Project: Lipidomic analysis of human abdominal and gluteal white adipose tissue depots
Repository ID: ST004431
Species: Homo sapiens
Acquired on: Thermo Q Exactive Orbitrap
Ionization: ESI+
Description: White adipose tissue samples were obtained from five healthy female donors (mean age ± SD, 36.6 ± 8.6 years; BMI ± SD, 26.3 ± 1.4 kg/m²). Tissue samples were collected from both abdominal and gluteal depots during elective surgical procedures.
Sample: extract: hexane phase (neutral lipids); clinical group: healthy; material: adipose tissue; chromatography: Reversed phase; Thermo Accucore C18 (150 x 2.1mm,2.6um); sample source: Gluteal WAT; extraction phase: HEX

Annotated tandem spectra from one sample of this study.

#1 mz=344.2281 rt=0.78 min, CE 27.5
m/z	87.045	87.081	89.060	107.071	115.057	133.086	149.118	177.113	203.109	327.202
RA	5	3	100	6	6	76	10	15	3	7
Best structure, with high confidence: heptaethylene glycol, OCCOCCOCCOCCOCCOCCOCCO (C14H30O8, [M+NH4]+).
Chance of each structure for C14H30O8 [M+NH4]+: heptaethylene glycol, OCCOCCOCCOCCOCCOCCOCCO (0.94); not listed (0.06)
Assigned peaks: 87.045 C4H7O2+; 89.060 C4H9O2+; 107.071 C4H11O3+; 133.086 C6H13O3+; 177.113 C8H17O4+

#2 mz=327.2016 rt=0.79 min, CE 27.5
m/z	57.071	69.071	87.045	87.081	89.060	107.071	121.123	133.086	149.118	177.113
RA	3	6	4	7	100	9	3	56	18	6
Best structure, with high confidence: heptaethylene glycol, OCCOCCOCCOCCOCCOCCOCCO (C14H30O8, [M+H]+). Likely class: Organooxygen compounds.
Chance of each structure for C14H30O8 [M+H]+: heptaethylene glycol, OCCOCCOCCOCCOCCOCCOCCO (0.94); not listed (0.06)
Assigned peaks: 69.071 C5H9+; 87.081 C5H11O+; 89.060 C4H9O2+; 107.071 C4H11O3+; 133.086 C6H13O3+; 177.113 C8H17O4+

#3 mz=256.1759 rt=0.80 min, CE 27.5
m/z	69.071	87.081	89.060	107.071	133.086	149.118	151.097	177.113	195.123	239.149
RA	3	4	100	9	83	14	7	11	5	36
Best structure, with high confidence: pentaethylene glycol, OCCOCCOCCOCCOCCO (C10H22O6, [M+NH4]+). Likely class: Organooxygen compounds.
Chance of each structure for C10H22O6 [M+NH4]+: pentaethylene glycol, OCCOCCOCCOCCOCCO (0.90); not listed (0.10)
Assigned peaks: 87.081 C5H11O+; 89.060 C4H9O2+; 107.071 C4H11O3+; 133.086 C6H13O3+; 151.097 C6H15O4+; 177.113 C8H17O4+ loss of C2H9NO2; 195.123 C8H19O5+ loss of C2H7NO; 239.149 C10H23O6+ loss of NH3

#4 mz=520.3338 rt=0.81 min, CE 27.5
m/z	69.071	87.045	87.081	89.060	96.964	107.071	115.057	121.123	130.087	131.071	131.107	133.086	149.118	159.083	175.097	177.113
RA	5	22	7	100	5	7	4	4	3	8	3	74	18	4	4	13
C22H46O12, [M+NH4]+: undecaethylene glycol or an isomer (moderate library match). OCCOCCOCCOCCOCCOCCOCCOCCOCCOCCOCCO. Belongs to Organic oxygen compounds > Organooxygen compounds.
Assigned peaks: 87.045 C4H7O2+; 89.060 C4H9O2+; 131.071 C6H11O3+; 133.086 C6H13O3+; 175.097 C8H15O4+; 177.113 C8H17O4+

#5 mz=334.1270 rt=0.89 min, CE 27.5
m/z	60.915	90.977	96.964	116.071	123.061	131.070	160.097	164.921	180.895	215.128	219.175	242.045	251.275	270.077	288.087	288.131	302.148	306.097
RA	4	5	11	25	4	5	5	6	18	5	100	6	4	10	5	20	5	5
No confident match or formula.

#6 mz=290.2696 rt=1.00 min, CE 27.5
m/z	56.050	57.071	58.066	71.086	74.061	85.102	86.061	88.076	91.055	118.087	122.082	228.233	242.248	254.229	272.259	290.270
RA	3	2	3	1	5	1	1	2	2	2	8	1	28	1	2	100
C16H36NO3+; most likely C16H35NO3 as [M+H]+. No structure assigned. Likely class: Organonitrogen compounds.
Chance of each structure for C16H35NO3 [M+H]+: N,N-bis(2-hydroxyethyl)dodecan-1-amine oxide, CCCCCCCCCCCC[N+]([O-])(CCO)CCO (0.49); not listed (0.51)
Assigned peaks: 56.050 C3H6N+; 57.071 C4H9+; 58.066 C3H8N+; 71.086 C5H11+; 74.061 C3H8NO+; 86.061 C4H8NO+; 88.076 C4H10NO+; 91.055 C7H7+; 118.087 C5H12NO2+; 122.082 C4H12NO3+; 228.233 C14H30NO+ loss of C2H6O2; 242.248 C15H32NO+ loss of CH4O2; 272.259 C16H34NO2+ loss of H2O; 290.270 C16H36NO3+ precursor

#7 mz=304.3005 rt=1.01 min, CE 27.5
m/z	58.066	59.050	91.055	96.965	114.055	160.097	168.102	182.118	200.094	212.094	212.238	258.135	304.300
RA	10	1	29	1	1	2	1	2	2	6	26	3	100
Benzododecinium, CCCCCCCCCCCC[N+](C)(C)Cc1ccccc1 or a close isomer (C21H38N, [M]+). Likely class: Benzene and substituted derivatives.
Chance of each structure for C21H38N [M]+: Benzododecinium, CCCCCCCCCCCC[N+](C)(C)Cc1ccccc1 (0.95); not listed (0.05)
Assigned peaks: 58.066 C3H8N+; 91.055 C7H7+; 212.238 C14H30N+ loss of C7H8; 304.300 C21H38N+ precursor

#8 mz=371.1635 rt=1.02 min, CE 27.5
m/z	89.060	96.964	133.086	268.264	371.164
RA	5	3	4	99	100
No annotation.

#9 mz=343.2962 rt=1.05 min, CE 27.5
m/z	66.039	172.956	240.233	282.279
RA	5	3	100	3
Ion formula C19H39N2O3+; adduct and structure open. Likely class: Carboxylic acids and derivatives.
Assigned peaks: 240.233 C15H30NO+

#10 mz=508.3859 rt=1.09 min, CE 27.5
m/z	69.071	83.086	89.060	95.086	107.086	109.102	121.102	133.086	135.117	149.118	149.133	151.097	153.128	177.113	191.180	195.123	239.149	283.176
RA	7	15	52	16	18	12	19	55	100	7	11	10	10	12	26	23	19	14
C26H54NO8+; most likely C26H50O8 as [M+NH4]+. No structure assigned.
Assigned peaks: 69.071 C5H9+; 83.086 C6H11+; 89.060 C4H9O2+; 95.086 C7H11+; 107.086 C8H11+; 109.102 C8H13+; 133.086 C6H13O3+; 151.097 C6H15O4+; 153.128 C10H17O+; 177.113 C8H17O4+; 191.180 C14H23+; 195.123 C8H19O5+; 239.149 C10H23O6+; 283.176 C12H27O7+

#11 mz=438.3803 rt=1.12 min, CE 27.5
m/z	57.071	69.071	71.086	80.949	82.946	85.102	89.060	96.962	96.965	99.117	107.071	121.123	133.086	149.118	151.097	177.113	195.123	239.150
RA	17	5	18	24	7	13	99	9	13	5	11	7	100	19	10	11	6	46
C23H52NO6+; most likely C23H48O6 as [M+NH4]+. No structure assigned. Likely class: Organooxygen compounds.
Chance of each structure for C23H48O6 [M+NH4]+: 2-[2-[2-[2-(2-tridecoxyethoxy)ethoxy]ethoxy]ethoxy]ethanol, CCCCCCCCCCCCCOCCOCCOCCOCCOCCO (0.30); not listed (0.70)
Assigned peaks: 57.071 C4H9+; 69.071 C5H9+; 71.086 C5H11+; 85.102 C6H13+; 99.117 C7H15+; 107.071 C4H11O3+; 151.097 C6H15O4+; 195.123 C8H19O5+; 239.150 C10H23O6+

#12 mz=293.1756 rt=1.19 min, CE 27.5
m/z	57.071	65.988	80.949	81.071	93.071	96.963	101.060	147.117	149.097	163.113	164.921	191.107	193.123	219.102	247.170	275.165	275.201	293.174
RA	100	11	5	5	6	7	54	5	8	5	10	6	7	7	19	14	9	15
Ion formula C17H25O4+; adduct and structure open.
Assigned peaks: 57.071 C4H9+; 81.071 C6H9+; 93.071 C7H9+; 101.060 C5H9O2+; 147.117 C11H15+; 149.097 C10H13O+; 163.113 C11H15O+; 191.107 C12H15O2+; 193.123 C12H17O2+; 219.102 C13H15O3+ loss of C4H10O; 247.170 C16H23O2+ loss of CH2O2; 275.165 C17H23O3+ loss of H2O; 293.174 C17H25O4+ precursor

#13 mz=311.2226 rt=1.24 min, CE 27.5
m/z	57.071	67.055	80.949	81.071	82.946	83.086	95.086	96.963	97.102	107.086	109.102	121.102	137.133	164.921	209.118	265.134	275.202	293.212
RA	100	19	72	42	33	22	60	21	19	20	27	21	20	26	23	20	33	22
Ion formula C18H31O4+; adduct and structure open.
Assigned peaks: 57.071 C4H9+; 67.055 C5H7+; 81.071 C6H9+; 83.086 C6H11+; 95.086 C7H11+; 97.102 C7H13+; 107.086 C8H11+; 109.102 C8H13+; 137.133 C10H17+; 209.118 C12H17O3+; 275.202 C18H27O2+ loss of 2 H2O; 293.212 C18H29O3+ loss of H2O

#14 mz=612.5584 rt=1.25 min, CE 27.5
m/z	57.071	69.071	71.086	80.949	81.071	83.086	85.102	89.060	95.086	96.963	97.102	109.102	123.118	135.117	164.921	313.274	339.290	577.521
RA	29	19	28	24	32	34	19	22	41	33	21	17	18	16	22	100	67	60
diacylglycerol; DG 16:0_18:1; C37H70O5; [M+NH4]+.
Assigned peaks: 57.071 C4H9+; 69.071 C5H9+; 71.086 C5H11+; 81.071 C6H9+; 83.086 C6H11+; 85.102 C6H13+; 95.086 C7H11+; 97.102 C7H13+; 109.102 C8H13+; 577.521 C37H69O4+ loss of H2O + NH3

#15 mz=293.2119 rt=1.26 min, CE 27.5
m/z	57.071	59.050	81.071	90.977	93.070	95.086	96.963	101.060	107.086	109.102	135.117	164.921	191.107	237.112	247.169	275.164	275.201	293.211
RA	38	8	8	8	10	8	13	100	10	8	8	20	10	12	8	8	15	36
Ion formula C18H29O3+; adduct and structure open.
Assigned peaks: 57.071 C4H9+; 59.050 C3H7O+; 81.071 C6H9+; 93.070 C7H9+; 95.086 C7H11+; 101.060 C5H9O2+; 107.086 C8H11+; 109.102 C8H13+; 191.107 C12H15O2+; 275.201 C18H27O2+ loss of H2O; 293.211 C18H29O3+ precursor

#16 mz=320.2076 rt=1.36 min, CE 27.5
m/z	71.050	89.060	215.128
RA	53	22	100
Ion formula C15H30NO6+; adduct and structure open.
Assigned peaks: 71.050 C4H7O+; 89.060 C4H9O2+; 215.128 C11H19O4+

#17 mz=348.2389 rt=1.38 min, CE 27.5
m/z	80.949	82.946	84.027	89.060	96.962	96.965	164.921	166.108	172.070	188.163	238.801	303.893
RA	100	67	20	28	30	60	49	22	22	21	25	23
Not annotated.

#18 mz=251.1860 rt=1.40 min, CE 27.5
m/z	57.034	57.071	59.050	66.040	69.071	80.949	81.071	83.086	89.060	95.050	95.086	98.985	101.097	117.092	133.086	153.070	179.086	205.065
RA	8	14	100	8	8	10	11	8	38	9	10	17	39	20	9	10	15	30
C12H27O5+; most likely C12H26O5 as [M+H]+. No structure assigned.
Assigned peaks: 57.034 C3H5O+; 57.071 C4H9+; 59.050 C3H7O+; 69.071 C5H9+; 81.071 C6H9+; 83.086 C6H11+; 89.060 C4H9O2+; 95.050 C6H7O+; 95.086 C7H11+; 101.097 C6H13O+; 117.092 C6H13O2+; 133.086 C6H13O3+

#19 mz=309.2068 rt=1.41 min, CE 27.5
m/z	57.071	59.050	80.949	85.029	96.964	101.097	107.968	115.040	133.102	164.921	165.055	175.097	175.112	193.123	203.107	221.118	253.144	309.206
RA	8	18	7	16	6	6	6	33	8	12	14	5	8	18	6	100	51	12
Ion formula C18H29O4+; adduct and structure open.
Assigned peaks: 57.071 C4H9+; 59.050 C3H7O+; 85.029 C4H5O2+; 101.097 C6H13O+; 115.040 C5H7O3+; 133.102 C10H13+; 165.055 C9H9O3+; 175.097 C8H15O4+; 175.112 C12H15O+; 193.123 C12H17O2+; 221.118 C13H17O3+ loss of C5H12O; 253.144 C14H21O4+ loss of C4H8; 309.206 C18H29O4+ precursor

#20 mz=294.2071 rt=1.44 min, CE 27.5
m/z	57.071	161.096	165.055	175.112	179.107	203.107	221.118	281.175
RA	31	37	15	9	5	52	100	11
Ion formula C17H28NO3+; adduct and structure open. Likely class: Benzene and substituted derivatives.
Assigned peaks: 57.071 C4H9+; 161.096 C11H13O+; 165.055 C9H9O3+; 175.112 C12H15O+; 179.107 C11H15O2+; 221.118 C13H17O3+ loss of C4H11N
